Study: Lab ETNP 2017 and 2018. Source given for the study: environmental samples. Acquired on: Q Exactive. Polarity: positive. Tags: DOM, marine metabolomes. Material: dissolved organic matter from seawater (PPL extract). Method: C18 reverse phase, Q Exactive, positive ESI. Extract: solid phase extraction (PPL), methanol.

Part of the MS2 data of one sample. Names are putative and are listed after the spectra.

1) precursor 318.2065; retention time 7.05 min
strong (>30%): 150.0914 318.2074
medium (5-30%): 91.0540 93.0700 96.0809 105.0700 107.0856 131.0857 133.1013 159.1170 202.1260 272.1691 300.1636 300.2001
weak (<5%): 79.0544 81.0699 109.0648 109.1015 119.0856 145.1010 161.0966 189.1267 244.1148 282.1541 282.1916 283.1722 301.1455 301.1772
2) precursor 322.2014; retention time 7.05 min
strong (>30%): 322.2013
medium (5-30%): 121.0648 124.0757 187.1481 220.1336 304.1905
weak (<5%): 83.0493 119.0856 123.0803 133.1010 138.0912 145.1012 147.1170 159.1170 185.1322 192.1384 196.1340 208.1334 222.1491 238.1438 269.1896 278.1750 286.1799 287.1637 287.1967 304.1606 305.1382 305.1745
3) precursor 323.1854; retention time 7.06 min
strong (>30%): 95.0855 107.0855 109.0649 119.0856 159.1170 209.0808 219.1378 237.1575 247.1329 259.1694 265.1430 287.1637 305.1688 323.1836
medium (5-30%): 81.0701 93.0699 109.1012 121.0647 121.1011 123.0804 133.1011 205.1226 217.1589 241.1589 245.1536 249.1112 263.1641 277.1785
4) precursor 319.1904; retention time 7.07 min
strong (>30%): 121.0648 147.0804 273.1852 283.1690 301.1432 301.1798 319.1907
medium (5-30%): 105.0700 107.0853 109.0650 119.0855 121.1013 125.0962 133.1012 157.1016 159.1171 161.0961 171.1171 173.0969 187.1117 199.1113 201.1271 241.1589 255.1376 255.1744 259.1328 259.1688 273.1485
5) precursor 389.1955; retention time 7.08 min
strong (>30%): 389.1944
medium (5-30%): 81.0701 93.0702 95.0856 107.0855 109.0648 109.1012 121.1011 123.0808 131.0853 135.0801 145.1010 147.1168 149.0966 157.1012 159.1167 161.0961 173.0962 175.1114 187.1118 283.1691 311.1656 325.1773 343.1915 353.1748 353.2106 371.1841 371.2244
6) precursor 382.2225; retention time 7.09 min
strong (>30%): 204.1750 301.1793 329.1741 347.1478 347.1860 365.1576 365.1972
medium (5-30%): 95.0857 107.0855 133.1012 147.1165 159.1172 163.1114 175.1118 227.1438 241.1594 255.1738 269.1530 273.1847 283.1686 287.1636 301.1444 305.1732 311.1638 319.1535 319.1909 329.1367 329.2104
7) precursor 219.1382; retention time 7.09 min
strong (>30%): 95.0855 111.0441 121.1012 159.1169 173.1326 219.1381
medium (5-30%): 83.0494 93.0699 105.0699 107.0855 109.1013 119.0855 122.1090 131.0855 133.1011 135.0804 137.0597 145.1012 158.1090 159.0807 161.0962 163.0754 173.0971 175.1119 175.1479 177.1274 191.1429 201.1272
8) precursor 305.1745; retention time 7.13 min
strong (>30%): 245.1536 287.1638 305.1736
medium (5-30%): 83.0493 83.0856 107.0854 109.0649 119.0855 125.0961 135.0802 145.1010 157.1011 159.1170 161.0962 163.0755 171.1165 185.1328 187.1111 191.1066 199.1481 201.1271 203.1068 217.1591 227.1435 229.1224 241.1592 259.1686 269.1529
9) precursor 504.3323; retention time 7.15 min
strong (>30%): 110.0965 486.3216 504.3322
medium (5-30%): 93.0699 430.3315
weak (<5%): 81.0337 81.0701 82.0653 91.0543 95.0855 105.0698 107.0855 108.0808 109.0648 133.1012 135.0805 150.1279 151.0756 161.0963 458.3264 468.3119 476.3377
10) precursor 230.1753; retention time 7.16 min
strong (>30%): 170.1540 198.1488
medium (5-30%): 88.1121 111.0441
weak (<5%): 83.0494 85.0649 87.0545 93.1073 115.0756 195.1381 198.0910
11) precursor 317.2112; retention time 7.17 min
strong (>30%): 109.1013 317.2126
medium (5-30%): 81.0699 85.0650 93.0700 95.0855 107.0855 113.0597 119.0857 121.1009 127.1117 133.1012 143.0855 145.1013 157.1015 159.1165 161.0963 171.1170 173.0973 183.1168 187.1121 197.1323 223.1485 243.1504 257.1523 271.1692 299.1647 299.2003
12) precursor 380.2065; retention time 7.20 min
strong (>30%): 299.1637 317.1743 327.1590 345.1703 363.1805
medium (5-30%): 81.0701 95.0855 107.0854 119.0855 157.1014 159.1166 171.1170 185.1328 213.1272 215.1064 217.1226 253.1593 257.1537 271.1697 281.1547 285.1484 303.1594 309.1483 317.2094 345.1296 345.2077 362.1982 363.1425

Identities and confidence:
1 (318.2065): The ion is C19H28NO3+.
2 (322.2014): The ion is C18H28NO4+.
3 (323.1854): The ion is C18H27O5+.
4 (319.1904): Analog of parthenolide (C=C1C(=O)OC2C1CCC(C)=CCCC1(C)OC21); mass difference +70.0419, +C4H6O. That gives C19H26O4 ([M+H]+). Treat the relationship as a lead only. Possibly an in-source product of 6.
5 (389.1955): The ion is C22H29O6+.
6 (382.2225): The ion is C20H32NO6+.
7 (219.1382): The ion is C14H19O2+.
8 (305.1745): The ion is C18H25O4+.
9 (504.3323): The ion is C29H46NO6+.
10 (230.1753): C12H24NO3+; most likely C12H23NO3 as [M+H]+. No structure assigned. Likely class: Fatty Acyls.
11 (317.2112): The ion is C20H29O3+.
12 (380.2065): The ion is C20H30NO6+.
